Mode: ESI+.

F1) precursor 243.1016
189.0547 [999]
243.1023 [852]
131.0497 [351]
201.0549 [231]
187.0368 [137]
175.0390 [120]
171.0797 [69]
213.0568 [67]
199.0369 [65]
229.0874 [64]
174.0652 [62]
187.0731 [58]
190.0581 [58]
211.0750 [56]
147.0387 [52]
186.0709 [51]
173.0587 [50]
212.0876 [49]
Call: The ion is C15H15O3+. Class: Coumarins and derivatives. (p = 1.00). tR 255 s.
Assigned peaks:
- 131.0497 C9H7O+
- 171.0797 C12H11O+ (C3H4O2 lost)
- 173.0587 C11H9O2+ (C4H6O lost)
- 175.0390 C10H7O3+ (C5H8 lost)
- 189.0547 C11H9O3+ (C4H6 lost)
- 201.0549 C12H9O3+ (C3H6 lost)
- 211.0750 C14H11O2+ (CH4O lost)
- 243.1023 C15H15O3+ precursor

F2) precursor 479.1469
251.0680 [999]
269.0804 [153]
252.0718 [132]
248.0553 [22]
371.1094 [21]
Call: The ion is C28H24NaO6+. Class: Coumarins and derivatives. (p = 0.99). tR 251 s.
Assigned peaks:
- 251.0680 C14H12NaO3+
- 269.0804 C16H13O4+

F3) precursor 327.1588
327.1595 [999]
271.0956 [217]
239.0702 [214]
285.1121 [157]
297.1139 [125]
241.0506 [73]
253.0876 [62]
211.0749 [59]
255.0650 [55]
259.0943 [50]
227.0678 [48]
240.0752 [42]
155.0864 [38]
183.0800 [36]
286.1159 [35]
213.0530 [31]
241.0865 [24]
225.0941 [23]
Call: Likely formula C20H22O4 ([M+H]+, ion C20H23O4+). (p = 0.98). tR 250 s.
Ranked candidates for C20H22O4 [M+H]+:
- Dentatin, C=CC(C)(C)c1c2c(c(OC)c3ccc(=O)oc13)C=CC(C)(C)O2 0.29
- C=CC(C)(C)c1c(OC)c2c(c3ccc(=O)oc13)OC(C)(C)C=C2 0.17
- something else 0.54
Assigned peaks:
- 155.0864 C12H11+
- 183.0800 C13H11O+
- 211.0749 C14H11O2+
- 239.0702 C15H11O3+ (C5H12O lost)
- 241.0506 C14H9O4+ (C6H14 lost)
- 241.0865 C15H13O3+ (C5H10O lost)
- 255.0650 C15H11O4+ (C5H12 lost)
- 271.0956 C16H15O4+ (C4H8 lost)
- 285.1121 C17H17O4+ (C3H6 lost)
- 327.1595 C20H23O4+ precursor

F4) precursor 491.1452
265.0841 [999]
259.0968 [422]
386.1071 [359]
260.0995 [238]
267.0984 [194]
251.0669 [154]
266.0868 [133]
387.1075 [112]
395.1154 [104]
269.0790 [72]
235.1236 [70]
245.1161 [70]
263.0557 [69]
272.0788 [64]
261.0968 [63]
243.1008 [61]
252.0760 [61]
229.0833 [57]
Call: No confident match or formula. tR 279 s.

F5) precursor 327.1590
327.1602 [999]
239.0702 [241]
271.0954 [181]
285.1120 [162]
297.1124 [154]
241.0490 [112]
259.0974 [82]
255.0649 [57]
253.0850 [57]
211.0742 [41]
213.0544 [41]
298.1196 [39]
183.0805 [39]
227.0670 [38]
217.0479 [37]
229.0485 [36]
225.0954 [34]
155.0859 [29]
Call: Likely formula C20H22O4 ([M+H]+, ion C20H23O4+). (p = 0.99). tR 252 s.
Ranked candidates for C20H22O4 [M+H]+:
- Dentatin, C=CC(C)(C)c1c2c(c(OC)c3ccc(=O)oc13)C=CC(C)(C)O2 0.29
- C=CC(C)(C)c1c(OC)c2c(c3ccc(=O)oc13)OC(C)(C)C=C2 0.17
- something else 0.54
Assigned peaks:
- 155.0859 C12H11+
- 183.0805 C13H11O+
- 211.0742 C14H11O2+
- 213.0544 C13H9O3+
- 229.0485 C13H9O4+ (C7H14 lost)
- 239.0702 C15H11O3+ (C5H12O lost)
- 241.0490 C14H9O4+ (C6H14 lost)
- 253.0850 C16H13O3+ (C4H10O lost)
- 255.0649 C15H11O4+ (C5H12 lost)
- 259.0974 C15H15O4+ (C5H8 lost)
- 271.0954 C16H15O4+ (C4H8 lost)
- 285.1120 C17H17O4+ (C3H6 lost)
- 297.1124 C18H17O4+ (C2H6 lost)
- 298.1196 C18H18O4+•
- 327.1602 C20H23O4+ precursor

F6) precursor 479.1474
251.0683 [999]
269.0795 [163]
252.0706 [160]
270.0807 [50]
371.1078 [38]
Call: The ion is C28H24NaO6+. Class: Coumarins and derivatives. (p = 0.99). tR 284 s.
Assigned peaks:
- 251.0683 C14H12NaO3+

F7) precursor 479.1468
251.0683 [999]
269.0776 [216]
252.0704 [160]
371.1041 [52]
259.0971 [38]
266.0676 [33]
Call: The ion is C28H24NaO6+. Class: Coumarins and derivatives. (p = 0.99). tR 249 s.
Assigned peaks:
- 251.0683 C14H12NaO3+
- 269.0776 C14H14NaO4+
- 371.1041 C25H16NaO2+

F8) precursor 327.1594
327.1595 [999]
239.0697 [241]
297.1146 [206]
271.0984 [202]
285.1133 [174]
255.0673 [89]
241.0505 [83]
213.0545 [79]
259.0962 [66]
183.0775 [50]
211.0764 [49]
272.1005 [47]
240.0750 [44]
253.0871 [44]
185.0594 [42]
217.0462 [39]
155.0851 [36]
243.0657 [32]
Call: Likely formula C20H22O4 ([M+H]+, ion C20H23O4+). (p = 0.99). tR 283 s.
Ranked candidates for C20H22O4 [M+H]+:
- Dentatin, C=CC(C)(C)c1c2c(c(OC)c3ccc(=O)oc13)C=CC(C)(C)O2 0.29
- C=CC(C)(C)c1c(OC)c2c(c3ccc(=O)oc13)OC(C)(C)C=C2 0.17
- something else 0.54
Assigned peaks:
- 155.0851 C12H11+
- 185.0594 C12H9O2+
- 213.0545 C13H9O3+
- 239.0697 C15H11O3+ (C5H12O lost)
- 241.0505 C14H9O4+ (C6H14 lost)
- 243.0657 C14H11O4+ (C6H12 lost)
- 253.0871 C16H13O3+ (C4H10O lost)
- 259.0962 C15H15O4+ (C5H8 lost)
- 285.1133 C17H17O4+ (C3H6 lost)

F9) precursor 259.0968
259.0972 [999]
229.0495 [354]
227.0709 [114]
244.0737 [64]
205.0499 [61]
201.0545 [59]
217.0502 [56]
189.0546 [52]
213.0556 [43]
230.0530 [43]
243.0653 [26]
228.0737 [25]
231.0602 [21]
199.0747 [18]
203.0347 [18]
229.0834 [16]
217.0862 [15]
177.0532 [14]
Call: The ion is C15H15O4+. Class: Coumarins and derivatives. (p = 1.00). tR 283 s.
Assigned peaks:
- 189.0546 C11H9O3+ (C4H6O lost)
- 199.0747 C13H11O2+ (C2H4O2 lost)
- 201.0545 C12H9O3+ (C3H6O lost)
- 203.0347 C11H7O4+ (C4H8 lost)
- 205.0499 C11H9O4+ (C4H6 lost)
- 213.0556 C13H9O3+ (C2H6O lost)
- 217.0502 C12H9O4+ (C3H6 lost)
- 217.0862 C13H13O3+ (C2H2O lost)
- 227.0709 C14H11O3+ (CH4O lost)
- 229.0495 C13H9O4+ (C2H6 lost)
- 243.0653 C14H11O4+ (CH4 lost)
- 244.0737 C14H12O4+•
- 259.0972 C15H15O4+ precursor

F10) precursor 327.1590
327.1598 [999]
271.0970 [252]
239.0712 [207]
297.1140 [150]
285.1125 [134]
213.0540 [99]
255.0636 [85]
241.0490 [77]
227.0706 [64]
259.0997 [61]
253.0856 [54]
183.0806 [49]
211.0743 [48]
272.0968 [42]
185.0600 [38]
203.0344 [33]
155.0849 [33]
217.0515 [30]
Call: Likely formula C20H22O4 ([M+H]+, ion C20H23O4+). (p = 0.98). tR 285 s.
Ranked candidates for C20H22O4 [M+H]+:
- Dentatin, C=CC(C)(C)c1c2c(c(OC)c3ccc(=O)oc13)C=CC(C)(C)O2 0.29
- C=CC(C)(C)c1c(OC)c2c(c3ccc(=O)oc13)OC(C)(C)C=C2 0.17
- something else 0.54
Assigned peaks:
- 155.0849 C12H11+
- 183.0806 C13H11O+
- 185.0600 C12H9O2+
- 203.0344 C11H7O4+
- 211.0743 C14H11O2+
- 213.0540 C13H9O3+
- 227.0706 C14H11O3+
- 239.0712 C15H11O3+ (C5H12O lost)
- 241.0490 C14H9O4+ (C6H14 lost)
- 253.0856 C16H13O3+ (C4H10O lost)
- 271.0970 C16H15O4+ (C4H8 lost)
- 285.1125 C17H17O4+ (C3H6 lost)
- 327.1598 C20H23O4+ precursor

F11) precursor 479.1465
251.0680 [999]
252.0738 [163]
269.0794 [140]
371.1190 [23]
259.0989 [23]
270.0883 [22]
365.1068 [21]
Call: The ion is C28H24NaO6+. Class: Coumarins and derivatives. (p = 0.99). tR 252 s.
Assigned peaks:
- 251.0680 C14H12NaO3+

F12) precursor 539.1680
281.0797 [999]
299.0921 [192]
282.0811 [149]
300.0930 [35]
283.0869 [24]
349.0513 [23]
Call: The ion is C30H28NaO8+. (p = 0.99). tR 256 s.
Assigned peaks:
- 299.0921 C17H15O5+

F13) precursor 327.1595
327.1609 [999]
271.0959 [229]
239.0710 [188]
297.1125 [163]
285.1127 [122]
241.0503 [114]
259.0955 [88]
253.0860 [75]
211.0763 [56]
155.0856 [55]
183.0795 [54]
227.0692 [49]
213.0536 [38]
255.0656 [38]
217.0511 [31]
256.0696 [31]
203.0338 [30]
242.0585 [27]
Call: The ion is C20H23O4+. (p = 1.00). tR 284 s.
Assigned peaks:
- 155.0856 C12H11+
- 183.0795 C13H11O+
- 203.0338 C11H7O4+
- 211.0763 C14H11O2+
- 213.0536 C13H9O3+
- 227.0692 C14H11O3+
- 239.0710 C15H11O3+ (C5H12O lost)
- 241.0503 C14H9O4+ (C6H14 lost)
- 242.0585 C14H10O4+•
- 253.0860 C16H13O3+ (C4H10O lost)
- 255.0656 C15H11O4+ (C5H12 lost)
- 259.0955 C15H15O4+ (C5H8 lost)
- 271.0959 C16H15O4+ (C4H8 lost)
- 285.1127 C17H17O4+ (C3H6 lost)
- 297.1125 C18H17O4+ (C2H6 lost)
- 327.1609 C20H23O4+ precursor

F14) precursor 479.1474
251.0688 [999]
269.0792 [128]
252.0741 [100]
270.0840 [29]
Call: The ion is C28H24NaO6+. Class: Coumarins and derivatives. (p = 0.99). tR 285 s.

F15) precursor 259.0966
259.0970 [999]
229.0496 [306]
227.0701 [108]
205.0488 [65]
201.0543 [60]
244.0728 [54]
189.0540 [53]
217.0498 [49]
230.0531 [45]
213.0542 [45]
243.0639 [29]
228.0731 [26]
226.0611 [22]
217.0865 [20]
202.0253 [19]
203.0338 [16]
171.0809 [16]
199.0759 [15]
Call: The ion is C15H15O4+. Class: Coumarins and derivatives. (p = 1.00). tR 252 s.
Assigned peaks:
- 171.0809 C12H11O+ (C3H4O3 lost)
- 189.0540 C11H9O3+ (C4H6O lost)
- 199.0759 C13H11O2+ (C2H4O2 lost)
- 201.0543 C12H9O3+ (C3H6O lost)
- 203.0338 C11H7O4+ (C4H8 lost)
- 205.0488 C11H9O4+ (C4H6 lost)
- 213.0542 C13H9O3+ (C2H6O lost)
- 217.0498 C12H9O4+ (C3H6 lost)
- 217.0865 C13H13O3+ (C2H2O lost)
- 227.0701 C14H11O3+ (CH4O lost)
- 229.0496 C13H9O4+ (C2H6 lost)
- 243.0639 C14H11O4+ (CH4 lost)
- 244.0728 C14H12O4+•
- 259.0970 C15H15O4+ precursor

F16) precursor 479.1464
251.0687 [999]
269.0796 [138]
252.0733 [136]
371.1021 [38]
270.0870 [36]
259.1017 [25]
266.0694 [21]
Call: The ion is C28H24NaO6+. Class: Coumarins and derivatives. (p = 0.99). tR 250 s.

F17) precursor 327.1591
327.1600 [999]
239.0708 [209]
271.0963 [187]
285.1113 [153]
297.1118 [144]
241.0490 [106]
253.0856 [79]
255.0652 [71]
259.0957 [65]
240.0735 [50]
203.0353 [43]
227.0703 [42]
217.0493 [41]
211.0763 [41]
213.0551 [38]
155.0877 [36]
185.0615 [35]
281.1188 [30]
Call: Likely formula C20H22O4 ([M+H]+, ion C20H23O4+). (p = 0.98). tR 251 s.
Ranked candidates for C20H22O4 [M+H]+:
- Dentatin, C=CC(C)(C)c1c2c(c(OC)c3ccc(=O)oc13)C=CC(C)(C)O2 0.29
- C=CC(C)(C)c1c(OC)c2c(c3ccc(=O)oc13)OC(C)(C)C=C2 0.17
- something else 0.54
Assigned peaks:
- 211.0763 C14H11O2+
- 213.0551 C13H9O3+
- 217.0493 C12H9O4+
- 227.0703 C14H11O3+
- 239.0708 C15H11O3+ (C5H12O lost)
- 241.0490 C14H9O4+ (C6H14 lost)
- 253.0856 C16H13O3+ (C4H10O lost)
- 255.0652 C15H11O4+ (C5H12 lost)
- 259.0957 C15H15O4+ (C5H8 lost)
- 271.0963 C16H15O4+ (C4H8 lost)
- 285.1113 C17H17O4+ (C3H6 lost)
- 297.1118 C18H17O4+ (C2H6 lost)
- 327.1600 C20H23O4+ precursor

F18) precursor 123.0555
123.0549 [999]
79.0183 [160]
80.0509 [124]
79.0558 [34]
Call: Likely formula C6H6N2O ([M+H]+, ion C6H7N2O+). (p = 0.98). tR 274 s.
Ranked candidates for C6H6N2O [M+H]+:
- Nicotinamide, NC(=O)c1cccnc1 0.32
- 4H-pyrrolo[1,2-e][1,2,5]oxadiazine, C1=NOc2cccn2C1 0.11
- Isonicotinamide, NC(=O)c1ccncc1 0.10
- something else 0.47
Assigned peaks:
- 79.0183 C5H3O+ (CH4N2 lost)
- 123.0549 C6H7N2O+ precursor

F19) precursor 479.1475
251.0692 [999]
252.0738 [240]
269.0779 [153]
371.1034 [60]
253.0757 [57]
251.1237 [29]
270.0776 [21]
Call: The ion is C28H24NaO6+. Class: Coumarins and derivatives. (p = 0.99). tR 283 s.
Assigned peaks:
- 251.0692 C16H11O3+
- 269.0779 C14H14NaO4+
- 371.1034 C25H16NaO2+

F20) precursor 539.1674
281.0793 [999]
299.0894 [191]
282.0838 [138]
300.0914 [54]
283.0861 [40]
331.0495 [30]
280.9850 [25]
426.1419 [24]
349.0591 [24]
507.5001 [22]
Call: The ion is C30H28NaO8+. (p = 0.99). tR 286 s.
Assigned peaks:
- 299.0894 C15H16NaO5+

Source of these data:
Instrument: maXis 4G
Run details: run type: blank; method: maXis 4G LC-MS
Title: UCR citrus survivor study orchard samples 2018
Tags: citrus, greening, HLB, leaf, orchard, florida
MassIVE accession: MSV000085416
